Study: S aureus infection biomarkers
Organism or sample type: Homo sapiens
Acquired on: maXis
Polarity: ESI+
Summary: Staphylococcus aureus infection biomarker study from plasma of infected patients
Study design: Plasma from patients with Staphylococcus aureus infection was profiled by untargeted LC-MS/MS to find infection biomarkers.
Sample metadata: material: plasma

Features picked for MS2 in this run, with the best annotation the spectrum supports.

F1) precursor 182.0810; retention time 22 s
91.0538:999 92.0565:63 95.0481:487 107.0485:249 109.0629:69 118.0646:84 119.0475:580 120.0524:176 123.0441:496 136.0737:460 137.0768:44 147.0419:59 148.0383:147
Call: [M+H]+ of Tyrosine (C9H11NO3); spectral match. NC(Cc1ccc(O)cc1)C(=O)O. Belongs to Organic acids and derivatives / Carboxylic acids and derivatives.
Assigned peaks: 136.0737 C8H10NO+ tyrosine immonium; 123.0441 C7H7O2+ loss of C2H5NO; 119.0475 C8H7O+ loss of CH5NO2; 107.0485 C7H7O+ hydroxybenzyl; 95.0481 C6H7O+ (piece *c1ccc(O)cc1); 91.0538 C7H7+ benzyl/tropylium

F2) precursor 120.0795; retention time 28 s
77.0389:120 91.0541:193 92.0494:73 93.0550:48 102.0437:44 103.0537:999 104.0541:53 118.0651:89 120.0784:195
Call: The ion is C8H10N+. Confidence 1.00.
Assigned peaks: 103.0537 C8H7+ loss of NH3; 92.0494 C6H6N+ loss of C2H4; 91.0541 C7H7+ loss of CH3N; 77.0389 C6H5+ loss of C2H5N

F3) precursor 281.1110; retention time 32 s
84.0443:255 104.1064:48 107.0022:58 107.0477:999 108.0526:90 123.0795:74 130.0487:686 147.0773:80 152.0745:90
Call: Ion C13H17N2O5+, likely [M+H]+ of C13H16N2O5; structure open. Class: Carboxylic acids and derivatives. Confidence 0.97.
Assigned peaks: 130.0487 C5H8NO3+; 123.0795 C8H11O+; 107.0477 C7H7O+; 84.0443 C4H6NO+
Possible structures for C13H16N2O5 [M+H]+ (probability): NC(=O)CCC(NC(=O)Cc1ccc(O)cc1)C(=O)O (in silico), p=0.21; 3-hydroxyphenylacetoylglutamine, NC(=O)CCC(NC(=O)Cc1cccc(O)c1)C(=O)O, p=0.08; something else, p=0.71

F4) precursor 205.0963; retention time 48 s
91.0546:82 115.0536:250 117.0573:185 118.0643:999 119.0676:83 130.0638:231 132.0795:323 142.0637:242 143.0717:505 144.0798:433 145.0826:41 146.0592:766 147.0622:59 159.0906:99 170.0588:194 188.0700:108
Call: [M+H]+ of Tryptophan (C11H12N2O2); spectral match. c1cccc2c(CC(N)C(=O)O)c[nH]c12.
Assigned peaks: 188.0700 C11H10NO2+ loss of NH3; 170.0588 C11H8NO+ loss of H2O + NH3; 159.0906 C10H11N2+ tryptophan immonium; 146.0592 C9H8NO+ loss of C2H5NO; 144.0798 C10H10N+ loss of CH3NO2; 142.0637 C10H8N+ loss of CH5NO2; 132.0795 C9H10N+ (piece *Cc1c[nH]c2ccccc12); 130.0638 C9H8N+ indolylmethyl (quinolinium); 118.0643 C8H8N+ (piece *c1c[nH]c2ccccc12); 115.0536 C9H7+ loss of C2H6N2O2; 91.0546 C7H7+

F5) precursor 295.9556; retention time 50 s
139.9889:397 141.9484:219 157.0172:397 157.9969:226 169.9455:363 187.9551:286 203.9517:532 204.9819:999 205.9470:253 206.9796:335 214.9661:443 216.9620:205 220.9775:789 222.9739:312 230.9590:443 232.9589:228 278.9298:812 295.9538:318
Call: Level 3: C7H6ClN3O4S2 | [M+H]+ | Chlorothiazide or isomer | c12cc(Cl)c(S(N)(=O)=O)cc1S(=O)(=O)NC=N2. Class: Organoheterocyclic compounds / Thiadiazines.
Assigned peaks: 295.9538 C7H7ClN3O4S2+ precursor; 278.9298 C7H4ClN2O4S2+ loss of NH3; 230.9590 C7H4ClN2O3S+ loss of H3NOS; 220.9775 C6H6ClN2O3S+ loss of CHNOS; 214.9661 C7H4ClN2O2S+ loss of H3NO2S; 204.9819 C6H6ClN2O2S+ loss of CHNO2S; 187.9551 C6H3ClNO2S+; 139.9889 C6H3ClNO+

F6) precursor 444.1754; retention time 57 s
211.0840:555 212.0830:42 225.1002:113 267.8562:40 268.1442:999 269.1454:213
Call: Ion C22H26N3O7+, likely [M+H]+ of C22H25N3O7; structure open. Class: Organooxygen compounds. Confidence 0.94.
Assigned peaks: 225.1002 C14H13N2O+; 211.0840 C13H11N2O+
Possible structures for C22H25N3O7 [M+H]+ (probability): O=C(O)C1OC(Oc2cnc3c(c2)Cc2ccccc2C2CNCCN32)C(O)C(O)C1O (in silico), p=0.19; something else, p=0.81

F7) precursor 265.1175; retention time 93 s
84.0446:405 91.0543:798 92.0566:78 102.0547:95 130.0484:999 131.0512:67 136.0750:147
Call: Neutral formula C13H16N2O4 ([M+H]+); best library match Phenylacetylglutamine, SMILES NC(=O)CCC(NC(=O)Cc1ccccc1)C(=O)O. Compound class: Carboxylic acids and derivatives.
Assigned peaks: 136.0750 C8H10NO+ (piece *NC(=O)Cc1ccccc1); 130.0484 C5H8NO3+ (piece *C(CCC(N)=O)C(=O)O); 91.0543 C7H7+ benzyl/tropylium; 84.0446 C4H6NO+

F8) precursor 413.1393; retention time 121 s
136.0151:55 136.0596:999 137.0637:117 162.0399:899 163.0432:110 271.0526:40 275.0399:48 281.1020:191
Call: Level 2: N6-Threonylcarbamoyladenosine | C15H20N6O8 | [M+H]+ | CC(O)C(NC(=O)Nc1ncnc2c1ncn2C1OC(CO)C(O)C1O)C(=O)O. Belongs to Nucleosides, nucleotides, and analogues / Purine nucleosides.
